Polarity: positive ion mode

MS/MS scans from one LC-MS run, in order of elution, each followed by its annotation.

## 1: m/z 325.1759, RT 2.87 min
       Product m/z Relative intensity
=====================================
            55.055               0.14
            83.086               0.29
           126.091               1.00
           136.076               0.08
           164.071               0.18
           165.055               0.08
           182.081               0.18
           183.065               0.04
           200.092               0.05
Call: Tentative composition C16H25N2O5+.
Fragment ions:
  m/z 55.055 C4H7+
  m/z 83.086 C6H11+
  m/z 126.091 C7H12NO+
  m/z 136.076 C8H10NO+
  m/z 164.071 C9H10NO2+
  m/z 165.055 C9H9O3+
  m/z 182.081 C9H12NO3+
  m/z 183.065 C9H11O4+
  m/z 200.092 C9H14NO4+

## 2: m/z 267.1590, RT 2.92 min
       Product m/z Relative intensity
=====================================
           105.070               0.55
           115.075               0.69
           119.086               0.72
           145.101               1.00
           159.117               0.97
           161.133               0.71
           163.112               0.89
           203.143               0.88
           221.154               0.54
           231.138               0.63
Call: The ion is C15H23O4+.
Fragment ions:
  m/z 105.070 C8H9+
  m/z 115.075 C6H11O2+
  m/z 119.086 C9H11+
  m/z 145.101 C11H13+
  m/z 159.117 C12H15+
  m/z 161.133 C12H17+
  m/z 163.112 C11H15O+
  m/z 203.143 C14H19O+ (CH2O2 + H2O lost)
  m/z 221.154 C14H21O2+ (CH2O2 lost)
  m/z 231.138 C15H19O2+ (2 H2O lost)

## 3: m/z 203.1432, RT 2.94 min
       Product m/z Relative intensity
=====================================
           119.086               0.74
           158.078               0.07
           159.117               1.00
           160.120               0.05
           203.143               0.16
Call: The ion is C14H19O+.
Fragment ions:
  m/z 119.086 C9H11+ (C5H8O lost)
  m/z 159.117 C12H15+ (C2H4O lost)
  m/z 203.143 C14H19O+ (precursor)

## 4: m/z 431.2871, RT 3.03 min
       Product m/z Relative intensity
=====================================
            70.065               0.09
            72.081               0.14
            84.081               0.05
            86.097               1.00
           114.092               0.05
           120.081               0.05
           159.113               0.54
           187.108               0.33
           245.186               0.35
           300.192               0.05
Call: C20H39N4O6+; most likely C20H38N4O6 as [M+H]+. No structure assigned. Likely class: Carboxylic acids and derivatives.
Fragment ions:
  m/z 70.065 C4H8N+
  m/z 72.081 C4H10N+
  m/z 84.081 C5H10N+
  m/z 86.097 C5H12N+
  m/z 114.092 C6H12NO+
  m/z 120.081 C8H10N+
  m/z 159.113 C7H15N2O2+
  m/z 187.108 C8H15N2O3+
  m/z 245.186 C12H25N2O3+
  m/z 300.192 C14H26N3O4+

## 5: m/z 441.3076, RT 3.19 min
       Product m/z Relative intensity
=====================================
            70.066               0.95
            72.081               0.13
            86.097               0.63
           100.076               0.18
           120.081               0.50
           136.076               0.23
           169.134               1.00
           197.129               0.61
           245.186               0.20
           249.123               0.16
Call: C22H41N4O5+; most likely C22H40N4O5 as [M+H]+. No structure assigned.
Fragment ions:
  m/z 70.066 C4H8N+
  m/z 72.081 C4H10N+
  m/z 86.097 C5H12N+
  m/z 100.076 C5H10NO+
  m/z 120.081 C8H10N+
  m/z 136.076 C8H10NO+
  m/z 169.134 C9H17N2O+
  m/z 197.129 C10H17N2O2+
  m/z 245.186 C12H25N2O3+

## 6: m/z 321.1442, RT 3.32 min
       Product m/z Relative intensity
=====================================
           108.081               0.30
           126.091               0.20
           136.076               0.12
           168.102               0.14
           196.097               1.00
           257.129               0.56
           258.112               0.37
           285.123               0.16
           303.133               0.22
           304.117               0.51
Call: Tentative composition C16H21N2O5+.
Fragment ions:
  m/z 108.081 C7H10N+
  m/z 126.091 C7H12NO+
  m/z 136.076 C8H10NO+
  m/z 168.102 C9H14NO2+
  m/z 196.097 C10H14NO3+
  m/z 257.129 C15H17N2O2+ (CH2O2 + H2O lost)
  m/z 258.112 C15H16NO3+ (CH5NO2 lost)
  m/z 285.123 C16H17N2O3+ (2 H2O lost)
  m/z 303.133 C16H19N2O4+ (H2O lost)
  m/z 304.117 C16H18NO5+ (NH3 lost)

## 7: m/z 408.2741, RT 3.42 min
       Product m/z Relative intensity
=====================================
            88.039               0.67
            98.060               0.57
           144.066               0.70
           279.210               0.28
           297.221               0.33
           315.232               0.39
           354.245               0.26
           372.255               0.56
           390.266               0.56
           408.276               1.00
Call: The ion is C23H38NO5+. Likely class: Steroids and steroid derivatives.
Fragment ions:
  m/z 88.039 C3H6NO2+
  m/z 98.060 C5H8NO+
  m/z 144.066 C6H10NO3+
  m/z 279.210 C21H27+
  m/z 297.221 C21H29O+
  m/z 315.232 C21H31O2+ (C2H7NO3 lost)
  m/z 354.245 C23H32NO2+ (3 H2O lost)
  m/z 372.255 C23H34NO3+ (2 H2O lost)
  m/z 390.266 C23H36NO4+ (H2O lost)
  m/z 408.276 C23H38NO5+ (precursor)

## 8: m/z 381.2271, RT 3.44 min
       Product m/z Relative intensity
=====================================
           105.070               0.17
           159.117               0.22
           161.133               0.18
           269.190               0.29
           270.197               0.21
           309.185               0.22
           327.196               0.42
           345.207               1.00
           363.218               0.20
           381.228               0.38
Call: The ion is C21H33O6+. Likely class: Steroids and steroid derivatives.
Fragment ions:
  m/z 105.070 C8H9+
  m/z 159.117 C12H15+
  m/z 161.133 C12H17+
  m/z 269.190 C19H25O+
  m/z 270.197 C19H26O+•
  m/z 309.185 C21H25O2+ (H8O4 lost)
  m/z 327.196 C21H27O3+ (3 H2O lost)
  m/z 345.207 C21H29O4+ (2 H2O lost)
  m/z 363.218 C21H31O5+ (H2O lost)
  m/z 381.228 C21H33O6+ (precursor)

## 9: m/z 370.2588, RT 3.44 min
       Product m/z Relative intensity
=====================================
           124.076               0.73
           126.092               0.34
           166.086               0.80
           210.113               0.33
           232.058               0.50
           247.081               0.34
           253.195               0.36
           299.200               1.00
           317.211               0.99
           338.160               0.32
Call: The ion is C20H36NO5+.
Fragment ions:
  m/z 166.086 C9H12NO2+
  m/z 210.113 C11H16NO3+
  m/z 253.195 C19H25+
  m/z 299.200 C20H27O2+ (H9NO3 lost)
  m/z 317.211 C20H29O3+ (2 H2O + NH3 lost)

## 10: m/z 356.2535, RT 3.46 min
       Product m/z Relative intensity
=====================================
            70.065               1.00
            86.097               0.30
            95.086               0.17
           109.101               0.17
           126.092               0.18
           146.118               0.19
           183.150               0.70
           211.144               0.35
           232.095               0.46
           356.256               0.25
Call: C18H34N3O4+; most likely C18H33N3O4 as [M+H]+. No structure assigned.
Fragment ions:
  m/z 70.065 C4H8N+
  m/z 86.097 C5H12N+
  m/z 95.086 C7H11+
  m/z 109.101 C8H13+
  m/z 126.092 C7H12NO+
  m/z 146.118 C7H16NO2+
  m/z 183.150 C10H19N2O+
  m/z 211.144 C11H19N2O2+
  m/z 356.256 C18H34N3O4+ (precursor)

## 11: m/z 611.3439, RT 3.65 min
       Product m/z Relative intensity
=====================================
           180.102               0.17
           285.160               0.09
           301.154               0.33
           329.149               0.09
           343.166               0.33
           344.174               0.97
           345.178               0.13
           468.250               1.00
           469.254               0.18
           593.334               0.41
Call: C33H47N4O7+; most likely C33H46N4O7 as [M+H]+. No structure assigned. Likely class: Tetrapyrroles and derivatives.
Fragment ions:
  m/z 180.102 C10H14NO2+
  m/z 285.160 C17H21N2O2+
  m/z 301.154 C17H21N2O3+
  m/z 329.149 C18H21N2O4+
  m/z 343.166 C19H23N2O4+
  m/z 344.174 C19H24N2O4+•
  m/z 468.250 C26H34N3O5+
  m/z 593.334 C33H45N4O6+ (H2O lost)

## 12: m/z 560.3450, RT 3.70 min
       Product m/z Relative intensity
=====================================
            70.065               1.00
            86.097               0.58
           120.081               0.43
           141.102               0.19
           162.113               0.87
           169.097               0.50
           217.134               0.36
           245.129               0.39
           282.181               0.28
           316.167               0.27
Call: C29H46N5O6+; most likely C29H45N5O6 as [M+H]+. No structure assigned. Likely class: Polypeptides.
Fragment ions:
  m/z 70.065 C4H8N+
  m/z 86.097 C5H12N+
  m/z 120.081 C8H10N+
  m/z 141.102 C7H13N2O+
  m/z 162.113 C7H16NO3+
  m/z 169.097 C8H13N2O2+
  m/z 217.134 C13H17N2O+
  m/z 245.129 C14H17N2O2+
  m/z 282.181 C14H24N3O3+
  m/z 316.167 C17H22N3O3+
